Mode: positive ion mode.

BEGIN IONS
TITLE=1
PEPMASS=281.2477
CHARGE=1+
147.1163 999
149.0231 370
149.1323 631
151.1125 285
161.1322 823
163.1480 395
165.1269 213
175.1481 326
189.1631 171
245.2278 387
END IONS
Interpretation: Ion C18H33O2+, likely [M+H]+ of C18H32O2; structure open. tR 2.8 min.
Peak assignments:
165.1269 = C11H17O+
163.1480 = C12H19+
151.1125 = C10H15O+
149.1323 = C11H17+
147.1163 = C11H15+

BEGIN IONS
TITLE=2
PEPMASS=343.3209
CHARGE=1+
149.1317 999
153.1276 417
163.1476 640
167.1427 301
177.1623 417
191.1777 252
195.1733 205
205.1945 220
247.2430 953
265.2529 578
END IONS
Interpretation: Ion C21H43O3+, likely [M+H]+ of C21H42O3; structure open. Class: Fatty Acyls. tR 4.8 min.
Peak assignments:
265.2529 = C18H33O+ loss of C3H10O2
247.2430 = C18H31+ loss of C3H12O3
167.1427 = C11H19O+
163.1476 = C12H19+
153.1276 = C10H17O+
149.1317 = C11H17+

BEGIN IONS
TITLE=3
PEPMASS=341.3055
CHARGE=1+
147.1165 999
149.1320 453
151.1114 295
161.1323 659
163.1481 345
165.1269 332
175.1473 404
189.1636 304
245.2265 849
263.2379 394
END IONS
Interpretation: Ion C21H41O3+, likely [M+H]+ of C21H40O3; structure open. tR 4.3 min.
Structure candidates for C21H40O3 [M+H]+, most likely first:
12-propan-2-yloxyoctadec-9-enoic acid, CCCCCCC(CC=CCCCCCCCC(=O)O)OC(C)C (7%)
not listed (93%)
Peak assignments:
263.2379 = C18H31O+ loss of C3H10O2
245.2265 = C18H29+ loss of C3H12O3
175.1473 = C13H19+
165.1269 = C11H17O+
163.1481 = C12H19+
161.1323 = C12H17+
151.1114 = C10H15O+
149.1320 = C11H17+
147.1165 = C11H15+

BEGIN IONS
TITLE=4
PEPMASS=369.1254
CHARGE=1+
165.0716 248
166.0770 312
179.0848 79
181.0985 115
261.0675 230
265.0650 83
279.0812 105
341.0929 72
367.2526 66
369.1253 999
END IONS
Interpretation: Ion C21H22O4P+, likely [M+H]+ of C21H21O4P; structure open. tR 3.5 min.
Structure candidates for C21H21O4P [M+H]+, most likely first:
Tri-o-tolyl phosphate, Cc1ccccc1OP(=O)(Oc1ccccc1C)Oc1ccccc1C (30%)
Tris(4-methylphenyl) phosphate, Cc1ccc(OP(=O)(Oc2ccc(C)cc2)Oc2ccc(C)cc2)cc1 (22%)
Tri-m-Tolyl Phosphate, Cc1cccc(OP(=O)(Oc2cccc(C)c2)Oc2cccc(C)c2)c1 (21%)
not listed (27%)
Peak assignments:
369.1253 = C21H22O4P+ precursor
341.0929 = C19H18O4P+ loss of C2H4
279.0812 = C21H11O+ loss of H11O3P
261.0675 = C14H14O3P+
179.0848 = C14H11+
166.0770 = C13H10+•

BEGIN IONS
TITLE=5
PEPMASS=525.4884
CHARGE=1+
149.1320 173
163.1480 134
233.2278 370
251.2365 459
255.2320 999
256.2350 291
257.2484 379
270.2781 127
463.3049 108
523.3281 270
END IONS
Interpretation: Composition C33H65O4+; not identified further. Class: Fatty Acyls. tR 4.6 min.
Peak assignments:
257.2484 = C16H33O2+
255.2320 = C16H31O2+
251.2365 = C17H31O+
163.1480 = C12H19+
149.1320 = C11H17+

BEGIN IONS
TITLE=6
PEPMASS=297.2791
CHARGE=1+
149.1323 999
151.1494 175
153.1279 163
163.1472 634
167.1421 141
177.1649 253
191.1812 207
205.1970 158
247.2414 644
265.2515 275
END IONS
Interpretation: Ion C19H37O2+, likely [M+H]+ of C19H36O2; structure open. Class: Fatty Acyls. tR 4.4 min.
Peak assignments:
265.2515 = C18H33O+ loss of CH4O
247.2414 = C18H31+ loss of CH6O2
167.1421 = C11H19O+
163.1472 = C12H19+
153.1279 = C10H17O+
149.1323 = C11H17+

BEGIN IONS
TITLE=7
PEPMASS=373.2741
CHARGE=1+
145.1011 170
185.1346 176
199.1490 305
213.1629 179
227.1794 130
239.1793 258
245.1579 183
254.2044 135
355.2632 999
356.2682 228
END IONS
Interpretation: Ion C24H37O3+, likely [M+H]+ of C24H36O3; structure open. tR 0.8 min.
Peak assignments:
355.2632 = C24H35O2+ loss of H2O
239.1793 = C18H23+
227.1794 = C17H23+
213.1629 = C16H21+
199.1490 = C15H19+
145.1011 = C11H13+

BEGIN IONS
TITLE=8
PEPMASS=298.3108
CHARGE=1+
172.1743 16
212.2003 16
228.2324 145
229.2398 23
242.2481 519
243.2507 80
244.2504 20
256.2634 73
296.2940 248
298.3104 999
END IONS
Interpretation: Ion C19H40NO+, likely [M+H]+ of C19H39NO; structure open. tR 4.8 min.
Peak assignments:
298.3104 = C19H40NO+ precursor
256.2634 = C16H34NO+ loss of C3H6
242.2481 = C15H32NO+ loss of C4H8
228.2324 = C14H30NO+ loss of C5H10

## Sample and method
Mass spectrometer: maXis
Sample: material: synthetic acyl ester mixture with fatty acid C15:0; run type: standard; method: LC-MS/MS, maXis Q-ToF, positive mode
Project: Synthetic mixtures of acyl esters
Keywords: acyl esters, lipid
